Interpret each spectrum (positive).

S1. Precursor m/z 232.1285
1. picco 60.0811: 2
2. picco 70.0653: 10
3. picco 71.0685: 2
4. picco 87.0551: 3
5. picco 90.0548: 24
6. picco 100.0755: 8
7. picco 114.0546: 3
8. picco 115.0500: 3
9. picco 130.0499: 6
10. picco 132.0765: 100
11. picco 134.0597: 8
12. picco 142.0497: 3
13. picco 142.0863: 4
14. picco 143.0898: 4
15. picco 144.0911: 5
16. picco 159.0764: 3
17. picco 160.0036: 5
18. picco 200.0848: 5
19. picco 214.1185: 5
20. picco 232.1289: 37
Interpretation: Ion C9H18N3O4+, likely [M+H]+ of C9H17N3O4; structure open. Class: Carboxylic acids and derivatives. (p = 0.89). tR 0.3 min.
Assigned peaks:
m/z 70.0653 C4H8N+
m/z 90.0548 C3H8NO2+
m/z 100.0755 C5H10NO+
m/z 130.0499 C5H8NO3+
m/z 132.0765 C4H10N3O2+
m/z 134.0597 C8H8NO+ (loss of CH10N2O3)
m/z 214.1185 C9H16N3O3+ (loss of H2O)
m/z 232.1289 C9H18N3O4+ precursor

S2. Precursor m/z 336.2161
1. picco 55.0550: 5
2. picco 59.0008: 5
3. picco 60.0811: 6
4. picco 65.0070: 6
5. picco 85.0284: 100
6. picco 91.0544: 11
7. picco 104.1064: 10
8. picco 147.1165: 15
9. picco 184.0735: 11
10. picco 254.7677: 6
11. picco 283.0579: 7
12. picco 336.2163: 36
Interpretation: Ion formula C19H30NO4+; adduct and structure open. Class: Fatty Acyls. (p = 1.00). tR 4.0 min.
Assigned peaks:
m/z 55.0550 C4H7+
m/z 60.0811 C3H10N+
m/z 85.0284 C4H5O2+
m/z 91.0544 C7H7+
m/z 104.1064 C5H14NO+
m/z 147.1165 C11H15+
m/z 184.0735 C9H12O4+•
m/z 336.2163 C19H30NO4+ precursor

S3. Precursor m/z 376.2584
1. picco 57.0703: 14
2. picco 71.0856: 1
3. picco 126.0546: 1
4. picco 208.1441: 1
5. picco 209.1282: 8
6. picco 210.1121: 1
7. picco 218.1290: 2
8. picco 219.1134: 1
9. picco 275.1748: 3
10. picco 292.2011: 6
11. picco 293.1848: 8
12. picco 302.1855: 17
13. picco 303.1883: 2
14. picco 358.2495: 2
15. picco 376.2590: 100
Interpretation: Ion formula C21H34N3O3+; adduct and structure open. Class: Benzene and substituted derivatives. (p = 0.97). tR 5.3 min.
Assigned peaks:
m/z 57.0703 C4H9+
m/z 71.0856 C5H11+
m/z 126.0546 C6H8NO2+
m/z 208.1441 C11H18N3O+
m/z 209.1282 C11H17N2O2+
m/z 210.1121 C11H16NO3+
m/z 218.1290 C12H16N3O+
m/z 219.1134 C12H15N2O2+
m/z 275.1748 C16H23N2O2+
m/z 292.2011 C16H26N3O2+ (loss of C5H8O)
m/z 293.1848 C16H25N2O3+ (loss of C5H9N)
m/z 302.1855 C17H24N3O2+ (loss of C4H10O)
m/z 358.2495 C21H32N3O2+ (loss of H2O)
m/z 376.2590 C21H34N3O3+ precursor

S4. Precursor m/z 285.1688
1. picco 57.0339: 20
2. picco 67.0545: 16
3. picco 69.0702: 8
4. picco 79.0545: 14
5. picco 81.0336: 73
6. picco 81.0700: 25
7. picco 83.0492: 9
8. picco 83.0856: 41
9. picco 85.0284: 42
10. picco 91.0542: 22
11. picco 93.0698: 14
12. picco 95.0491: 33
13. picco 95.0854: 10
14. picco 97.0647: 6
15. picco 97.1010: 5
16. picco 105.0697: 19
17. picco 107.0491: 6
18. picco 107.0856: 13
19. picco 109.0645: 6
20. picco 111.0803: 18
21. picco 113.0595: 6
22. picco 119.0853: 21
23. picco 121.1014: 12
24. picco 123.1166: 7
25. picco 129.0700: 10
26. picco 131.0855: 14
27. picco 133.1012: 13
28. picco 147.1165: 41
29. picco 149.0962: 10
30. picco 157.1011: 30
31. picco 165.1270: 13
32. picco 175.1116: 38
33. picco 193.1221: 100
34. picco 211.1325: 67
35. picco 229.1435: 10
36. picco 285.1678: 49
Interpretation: Ion formula C15H25O5+; adduct and structure open. Class: Fatty Acyls. (p = 1.00). tR 5.7 min.
Assigned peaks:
m/z 57.0339 C3H5O+
m/z 67.0545 C5H7+
m/z 69.0702 C5H9+
m/z 79.0545 C6H7+
m/z 81.0336 C5H5O+
m/z 81.0700 C6H9+
m/z 83.0492 C5H7O+
m/z 83.0856 C6H11+
m/z 85.0284 C4H5O2+
m/z 91.0542 C7H7+
m/z 93.0698 C7H9+
m/z 95.0491 C6H7O+
m/z 95.0854 C7H11+
m/z 97.0647 C6H9O+
m/z 97.1010 C7H13+
m/z 105.0697 C8H9+
m/z 107.0491 C7H7O+
m/z 107.0856 C8H11+
m/z 109.0645 C7H9O+
m/z 111.0803 C7H11O+
m/z 113.0595 C6H9O2+
m/z 119.0853 C9H11+
m/z 121.1014 C9H13+
m/z 123.1166 C9H15+
m/z 129.0700 C10H9+
m/z 131.0855 C10H11+
m/z 133.1012 C10H13+
m/z 147.1165 C11H15+
m/z 149.0962 C10H13O+
m/z 157.1011 C12H13+
m/z 165.1270 C11H17O+
m/z 175.1116 C12H15O+
m/z 193.1221 C12H17O2+ (loss of C3H8O3)
m/z 211.1325 C12H19O3+ (loss of C3H6O2)
m/z 229.1435 C12H21O4+ (loss of C3H4O)
m/z 285.1678 C15H25O5+ precursor

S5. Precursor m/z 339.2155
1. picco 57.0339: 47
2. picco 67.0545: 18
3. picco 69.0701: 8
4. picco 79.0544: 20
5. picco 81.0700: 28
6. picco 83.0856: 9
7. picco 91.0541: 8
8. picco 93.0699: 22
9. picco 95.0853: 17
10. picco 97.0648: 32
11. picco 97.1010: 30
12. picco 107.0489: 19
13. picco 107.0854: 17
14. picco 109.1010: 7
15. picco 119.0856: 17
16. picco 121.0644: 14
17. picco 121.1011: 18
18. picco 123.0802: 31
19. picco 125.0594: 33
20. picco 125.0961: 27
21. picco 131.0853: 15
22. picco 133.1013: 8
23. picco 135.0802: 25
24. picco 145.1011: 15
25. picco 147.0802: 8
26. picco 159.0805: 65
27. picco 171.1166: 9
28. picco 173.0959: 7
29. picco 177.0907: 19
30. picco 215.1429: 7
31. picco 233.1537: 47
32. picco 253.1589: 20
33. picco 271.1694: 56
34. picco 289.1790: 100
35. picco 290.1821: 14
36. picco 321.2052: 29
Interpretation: Ion formula C19H31O5+; adduct and structure open. (p = 1.00). tR 5.8 min.
Assigned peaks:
m/z 57.0339 C3H5O+
m/z 67.0545 C5H7+
m/z 69.0701 C5H9+
m/z 79.0544 C6H7+
m/z 81.0700 C6H9+
m/z 83.0856 C6H11+
m/z 91.0541 C7H7+
m/z 93.0699 C7H9+
m/z 95.0853 C7H11+
m/z 97.0648 C6H9O+
m/z 97.1010 C7H13+
m/z 107.0489 C7H7O+
m/z 107.0854 C8H11+
m/z 109.1010 C8H13+
m/z 119.0856 C9H11+
m/z 121.0644 C8H9O+
m/z 121.1011 C9H13+
m/z 123.0802 C8H11O+
m/z 125.0594 C7H9O2+
m/z 125.0961 C8H13O+
m/z 131.0853 C10H11+
m/z 133.1013 C10H13+
m/z 135.0802 C9H11O+
m/z 145.1011 C11H13+
m/z 147.0802 C10H11O+
m/z 159.0805 C11H11O+
m/z 171.1166 C13H15+
m/z 173.0959 C12H13O+
m/z 177.0907 C11H13O2+
m/z 233.1537 C15H21O2+
m/z 253.1589 C18H21O+ (loss of CH10O4)
m/z 271.1694 C18H23O2+ (loss of CH8O3)
m/z 289.1790 C18H25O3+ (loss of CH6O2)
m/z 321.2052 C19H29O4+ (loss of H2O)

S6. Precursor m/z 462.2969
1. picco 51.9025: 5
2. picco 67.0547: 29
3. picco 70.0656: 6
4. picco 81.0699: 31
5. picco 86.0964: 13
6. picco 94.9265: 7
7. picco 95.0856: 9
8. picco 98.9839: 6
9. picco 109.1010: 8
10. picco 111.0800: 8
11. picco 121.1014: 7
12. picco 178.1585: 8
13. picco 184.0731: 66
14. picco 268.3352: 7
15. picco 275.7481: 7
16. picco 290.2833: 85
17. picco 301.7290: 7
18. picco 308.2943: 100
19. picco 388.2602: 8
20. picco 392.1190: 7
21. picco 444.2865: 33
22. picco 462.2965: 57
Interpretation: Ion formula C23H45NO6P+; adduct and structure open. Class: Glycerophospholipids. (p = 0.95). tR 6.2 min.
Assigned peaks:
m/z 67.0547 C5H7+
m/z 70.0656 C4H8N+
m/z 81.0699 C6H9+
m/z 86.0964 C5H12N+
m/z 95.0856 C7H11+
m/z 98.9839 H4O4P+
m/z 109.1010 C8H13+
m/z 111.0800 C7H11O+
m/z 121.1014 C9H13+
m/z 178.1585 C12H20N+
m/z 184.0731 C5H15NO4P+
m/z 290.2833 C20H36N+
m/z 308.2943 C20H38NO+
m/z 388.2602 C20H39NO4P+ (loss of C3H6O2)
m/z 444.2865 C23H43NO5P+ (loss of H2O)
m/z 462.2965 C23H45NO6P+ precursor

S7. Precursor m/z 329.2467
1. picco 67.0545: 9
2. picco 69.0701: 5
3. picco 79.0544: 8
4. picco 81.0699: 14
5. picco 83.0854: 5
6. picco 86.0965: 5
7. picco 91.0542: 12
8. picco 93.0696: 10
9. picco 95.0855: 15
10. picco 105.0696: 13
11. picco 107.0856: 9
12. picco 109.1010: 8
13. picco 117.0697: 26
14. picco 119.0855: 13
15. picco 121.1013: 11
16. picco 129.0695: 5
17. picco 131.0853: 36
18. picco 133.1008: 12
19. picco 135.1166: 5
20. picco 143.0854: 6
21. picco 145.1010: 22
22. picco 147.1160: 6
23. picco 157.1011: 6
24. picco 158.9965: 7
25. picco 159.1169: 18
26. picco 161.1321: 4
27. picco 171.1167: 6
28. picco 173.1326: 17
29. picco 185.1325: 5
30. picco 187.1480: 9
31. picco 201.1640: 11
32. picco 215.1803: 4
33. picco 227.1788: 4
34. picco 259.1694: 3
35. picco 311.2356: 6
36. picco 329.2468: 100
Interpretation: Lipid FA 22:6 (C22H32O2, [M+H]+), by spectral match. (fatty acid). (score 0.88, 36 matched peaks). tR 6.4 min.
Assigned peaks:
m/z 67.0545 C5H7+
m/z 69.0701 C5H9+
m/z 79.0544 C6H7+
m/z 81.0699 C6H9+
m/z 91.0542 C7H7+
m/z 93.0696 C7H9+
m/z 95.0855 C7H11+
m/z 105.0696 C8H9+
m/z 107.0856 C8H11+
m/z 109.1010 C8H13+
m/z 117.0697 C9H9+
m/z 119.0855 C9H11+
m/z 121.1013 C9H13+
m/z 129.0695 C10H9+
m/z 131.0853 C10H11+
m/z 133.1008 C10H13+
m/z 135.1166 C10H15+
m/z 143.0854 C11H11+
m/z 145.1010 C11H13+
m/z 147.1160 C11H15+
m/z 157.1011 C12H13+
m/z 159.1169 C12H15+
m/z 161.1321 C12H17+
m/z 171.1167 C13H15+
m/z 173.1326 C13H17+
m/z 185.1325 C14H17+
m/z 187.1480 C14H19+
m/z 201.1640 C15H21+
m/z 259.1694 C17H23O2+ (loss of C5H10)
m/z 311.2356 C22H31O+ (loss of H2O)
m/z 329.2468 C22H33O2+ precursor

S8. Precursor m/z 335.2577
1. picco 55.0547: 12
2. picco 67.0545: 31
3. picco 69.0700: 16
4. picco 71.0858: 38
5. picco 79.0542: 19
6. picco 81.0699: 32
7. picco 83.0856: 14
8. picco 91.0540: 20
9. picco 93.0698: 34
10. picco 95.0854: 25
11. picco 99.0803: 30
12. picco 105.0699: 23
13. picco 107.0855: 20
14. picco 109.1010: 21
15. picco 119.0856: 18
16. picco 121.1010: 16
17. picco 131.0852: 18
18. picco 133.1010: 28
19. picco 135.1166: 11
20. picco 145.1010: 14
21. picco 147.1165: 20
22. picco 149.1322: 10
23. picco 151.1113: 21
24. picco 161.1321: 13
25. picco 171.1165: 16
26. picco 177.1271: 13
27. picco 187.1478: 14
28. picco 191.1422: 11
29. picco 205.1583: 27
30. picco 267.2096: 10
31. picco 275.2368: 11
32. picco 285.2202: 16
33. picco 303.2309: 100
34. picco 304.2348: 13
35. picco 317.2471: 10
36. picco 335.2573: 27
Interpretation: Level 3: related to FA 20:4;O, with +CH2 (+14.0157 Da). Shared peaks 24, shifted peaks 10. Ion C21H35O3+, neutral C21H34O3. The link is tentative. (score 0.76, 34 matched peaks). tR 6.9 min.
Assigned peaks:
m/z 55.0547 C4H7+
m/z 67.0545 C5H7+
m/z 69.0700 C5H9+
m/z 71.0858 C5H11+
m/z 79.0542 C6H7+
m/z 81.0699 C6H9+
m/z 83.0856 C6H11+
m/z 91.0540 C7H7+
m/z 93.0698 C7H9+
m/z 95.0854 C7H11+
m/z 99.0803 C6H11O+
m/z 105.0699 C8H9+
m/z 107.0855 C8H11+
m/z 109.1010 C8H13+
m/z 119.0856 C9H11+
m/z 121.1010 C9H13+
m/z 131.0852 C10H11+
m/z 133.1010 C10H13+
m/z 135.1166 C10H15+
m/z 145.1010 C11H13+
m/z 147.1165 C11H15+
m/z 149.1322 C11H17+
m/z 161.1321 C12H17+
m/z 171.1165 C13H15+
m/z 187.1478 C14H19+
m/z 205.1583 C14H21O+
m/z 267.2096 C20H27+ (loss of CH8O3)
m/z 285.2202 C20H29O+ (loss of CH6O2)
m/z 303.2309 C20H31O2+ (loss of CH4O)
m/z 317.2471 C21H33O2+ (loss of H2O)
m/z 335.2573 C21H35O3+ precursor

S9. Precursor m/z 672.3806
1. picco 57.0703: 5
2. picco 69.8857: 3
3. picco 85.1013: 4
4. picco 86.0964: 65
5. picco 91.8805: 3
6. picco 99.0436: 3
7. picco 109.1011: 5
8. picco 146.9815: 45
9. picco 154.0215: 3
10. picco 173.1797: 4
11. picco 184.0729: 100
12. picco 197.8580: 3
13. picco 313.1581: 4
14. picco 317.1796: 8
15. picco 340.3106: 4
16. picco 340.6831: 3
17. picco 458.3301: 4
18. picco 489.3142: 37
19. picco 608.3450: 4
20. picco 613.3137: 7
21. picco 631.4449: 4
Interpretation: Ion formula C32H60NNaO10P+; adduct and structure open. Class: Glycerophospholipids. (p = 0.99). tR 7.5 min.
Assigned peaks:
m/z 57.0703 C4H9+
m/z 86.0964 C5H12N+
m/z 109.1011 C8H13+
m/z 146.9815 C2H5NaO4P+
m/z 313.1581 C23H21O+

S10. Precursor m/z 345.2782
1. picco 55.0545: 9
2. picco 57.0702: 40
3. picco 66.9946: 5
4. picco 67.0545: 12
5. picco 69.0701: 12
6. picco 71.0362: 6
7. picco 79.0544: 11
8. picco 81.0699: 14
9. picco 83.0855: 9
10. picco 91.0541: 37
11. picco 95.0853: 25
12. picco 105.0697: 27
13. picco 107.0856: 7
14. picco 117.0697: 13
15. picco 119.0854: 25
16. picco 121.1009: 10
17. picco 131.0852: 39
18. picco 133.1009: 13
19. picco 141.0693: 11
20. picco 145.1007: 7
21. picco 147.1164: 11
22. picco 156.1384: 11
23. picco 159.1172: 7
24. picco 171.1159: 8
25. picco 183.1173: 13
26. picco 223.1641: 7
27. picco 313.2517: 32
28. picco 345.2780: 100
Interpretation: Ion formula C23H37O2+; adduct and structure open. (p = 1.00). tR 7.7 min.
Assigned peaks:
m/z 55.0545 C4H7+
m/z 57.0702 C4H9+
m/z 67.0545 C5H7+
m/z 69.0701 C5H9+
m/z 79.0544 C6H7+
m/z 81.0699 C6H9+
m/z 83.0855 C6H11+
m/z 91.0541 C7H7+
m/z 95.0853 C7H11+
m/z 105.0697 C8H9+
m/z 107.0856 C8H11+
m/z 117.0697 C9H9+
m/z 119.0854 C9H11+
m/z 121.1009 C9H13+
m/z 131.0852 C10H11+
m/z 133.1009 C10H13+
m/z 141.0693 C11H9+
m/z 145.1007 C11H13+
m/z 147.1164 C11H15+
m/z 159.1172 C12H15+
m/z 171.1159 C13H15+
m/z 183.1173 C14H15+
m/z 313.2517 C22H33O+ (loss of CH4O)
m/z 345.2780 C23H37O2+ precursor

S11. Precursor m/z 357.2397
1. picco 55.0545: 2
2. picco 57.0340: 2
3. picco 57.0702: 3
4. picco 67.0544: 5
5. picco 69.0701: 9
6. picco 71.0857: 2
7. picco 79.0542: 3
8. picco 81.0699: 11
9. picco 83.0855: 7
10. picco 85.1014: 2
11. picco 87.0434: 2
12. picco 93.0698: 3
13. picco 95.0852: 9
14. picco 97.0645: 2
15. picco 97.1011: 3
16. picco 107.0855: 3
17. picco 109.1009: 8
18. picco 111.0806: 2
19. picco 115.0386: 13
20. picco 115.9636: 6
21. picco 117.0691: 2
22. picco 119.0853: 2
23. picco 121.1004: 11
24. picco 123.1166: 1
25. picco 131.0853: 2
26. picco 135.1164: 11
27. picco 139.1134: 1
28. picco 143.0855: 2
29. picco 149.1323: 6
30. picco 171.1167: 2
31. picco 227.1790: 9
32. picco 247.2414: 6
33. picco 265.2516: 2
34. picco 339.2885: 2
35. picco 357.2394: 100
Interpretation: Ion formula C21H34NaO3+; adduct and structure open. This ion alone may not settle the call. (p = 0.92). tR 7.8 min.
Assigned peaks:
m/z 55.0545 C4H7+
m/z 57.0340 C3H5O+
m/z 57.0702 C4H9+
m/z 67.0544 C5H7+
m/z 69.0701 C5H9+
m/z 71.0857 C5H11+
m/z 79.0542 C6H7+
m/z 81.0699 C6H9+
m/z 83.0855 C6H11+
m/z 85.1014 C6H13+
m/z 87.0434 C4H7O2+
m/z 93.0698 C7H9+
m/z 95.0852 C7H11+
m/z 97.0645 C6H9O+
m/z 97.1011 C7H13+
m/z 107.0855 C8H11+
m/z 109.1009 C8H13+
m/z 111.0806 C7H11O+
m/z 115.0386 C5H7O3+
m/z 117.0691 C9H9+
m/z 119.0853 C9H11+
m/z 121.1004 C9H13+
m/z 123.1166 C9H15+
m/z 131.0853 C10H11+
m/z 135.1164 C10H15+
m/z 143.0855 C11H11+
m/z 149.1323 C11H17+
m/z 171.1167 C13H15+
m/z 227.1790 C17H23+
m/z 247.2414 C18H31+
m/z 265.2516 C18H33O+ (loss of C3HNaO2)
m/z 357.2394 C21H34NaO3+ precursor

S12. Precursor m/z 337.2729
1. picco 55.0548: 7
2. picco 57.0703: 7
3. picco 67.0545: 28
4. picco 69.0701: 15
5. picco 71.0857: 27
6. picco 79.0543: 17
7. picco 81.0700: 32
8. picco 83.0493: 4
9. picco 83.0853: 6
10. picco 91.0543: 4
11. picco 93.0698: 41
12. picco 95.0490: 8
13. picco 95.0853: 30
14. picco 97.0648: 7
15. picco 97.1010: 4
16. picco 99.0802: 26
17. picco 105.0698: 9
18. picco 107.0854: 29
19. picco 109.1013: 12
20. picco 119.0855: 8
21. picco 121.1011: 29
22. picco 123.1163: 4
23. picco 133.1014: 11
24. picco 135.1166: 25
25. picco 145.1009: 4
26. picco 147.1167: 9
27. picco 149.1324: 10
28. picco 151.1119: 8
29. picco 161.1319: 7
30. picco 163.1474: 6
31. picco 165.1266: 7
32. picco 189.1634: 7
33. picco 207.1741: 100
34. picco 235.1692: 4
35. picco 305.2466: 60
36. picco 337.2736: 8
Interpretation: Level 3: related to FA 18:3;O, with +C3H6 (+42.0470 Da). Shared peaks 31, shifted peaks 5. So [M+H]+ of C21H36O3. Most simply C3H6 more (longer chain), position undetermined. Treat the relationship as a lead only. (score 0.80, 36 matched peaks). tR 8.1 min.
Assigned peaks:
m/z 55.0548 C4H7+
m/z 57.0703 C4H9+
m/z 67.0545 C5H7+
m/z 69.0701 C5H9+
m/z 71.0857 C5H11+
m/z 79.0543 C6H7+
m/z 81.0700 C6H9+
m/z 83.0493 C5H7O+
m/z 83.0853 C6H11+
m/z 91.0543 C7H7+
m/z 93.0698 C7H9+
m/z 95.0490 C6H7O+
m/z 95.0853 C7H11+
m/z 97.0648 C6H9O+
m/z 97.1010 C7H13+
m/z 99.0802 C6H11O+
m/z 105.0698 C8H9+
m/z 107.0854 C8H11+
m/z 109.1013 C8H13+
m/z 119.0855 C9H11+
m/z 121.1011 C9H13+
m/z 123.1163 C9H15+
m/z 133.1014 C10H13+
m/z 135.1166 C10H15+
m/z 145.1009 C11H13+
m/z 147.1167 C11H15+
m/z 149.1324 C11H17+
m/z 151.1119 C10H15O+
m/z 161.1319 C12H17+
m/z 163.1474 C12H19+
m/z 165.1266 C11H17O+
m/z 189.1634 C14H21+
m/z 207.1741 C14H23O+
m/z 337.2736 C21H37O3+ precursor

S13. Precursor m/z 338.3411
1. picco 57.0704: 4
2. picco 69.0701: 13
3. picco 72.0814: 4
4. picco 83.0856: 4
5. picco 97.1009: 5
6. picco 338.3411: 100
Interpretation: Ion C22H44NO+, likely [M+H]+ of C22H43NO; structure open. (p = 0.77). tR 9.3 min.
Assigned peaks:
m/z 57.0704 C4H9+
m/z 69.0701 C5H9+
m/z 72.0814 C4H10N+
m/z 83.0856 C6H11+
m/z 97.1009 C7H13+
m/z 338.3411 C22H44NO+ precursor

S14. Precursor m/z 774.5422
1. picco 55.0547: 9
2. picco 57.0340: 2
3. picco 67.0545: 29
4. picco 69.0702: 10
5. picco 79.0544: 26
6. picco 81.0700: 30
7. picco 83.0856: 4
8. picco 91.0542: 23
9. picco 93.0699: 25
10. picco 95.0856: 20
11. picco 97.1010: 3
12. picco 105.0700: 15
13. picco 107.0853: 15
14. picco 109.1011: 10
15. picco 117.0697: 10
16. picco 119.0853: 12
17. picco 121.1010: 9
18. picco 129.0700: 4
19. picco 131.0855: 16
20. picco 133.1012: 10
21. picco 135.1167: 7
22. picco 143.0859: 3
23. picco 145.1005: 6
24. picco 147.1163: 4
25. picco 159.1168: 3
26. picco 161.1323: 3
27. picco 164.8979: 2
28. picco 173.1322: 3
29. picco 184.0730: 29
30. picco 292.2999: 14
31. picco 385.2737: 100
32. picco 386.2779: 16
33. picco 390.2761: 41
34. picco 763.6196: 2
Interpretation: C45H76NO7P, [M+H]+: PE O-40:8 or an isomer (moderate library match). Class: ether phosphatidylethanolamine. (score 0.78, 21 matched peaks). tR 9.3 min.
Assigned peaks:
m/z 91.0542 C7H7+
m/z 93.0699 C7H9+
m/z 95.0856 C7H11+
m/z 105.0700 C8H9+
m/z 107.0853 C8H11+
m/z 117.0697 C9H9+
m/z 119.0853 C9H11+
m/z 121.1010 C9H13+
m/z 129.0700 C10H9+
m/z 131.0855 C10H11+
m/z 133.1012 C10H13+
m/z 135.1167 C10H15+
m/z 143.0859 C11H11+
m/z 145.1005 C11H13+
m/z 147.1163 C11H15+
m/z 159.1168 C12H15+
m/z 161.1323 C12H17+
m/z 184.0730 C5H15NO4P+
m/z 292.2999 C20H38N+
m/z 385.2737 C25H37O3+
m/z 390.2761 C20H41NO4P+

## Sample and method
Species: Mus musculus
Acquired on: Q Exactive
Preparation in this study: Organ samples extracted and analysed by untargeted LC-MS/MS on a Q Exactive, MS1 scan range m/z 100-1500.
Run details: sex: female; material: heart
Dataset: ABX 3D Mouse Plates 22-28
Accession: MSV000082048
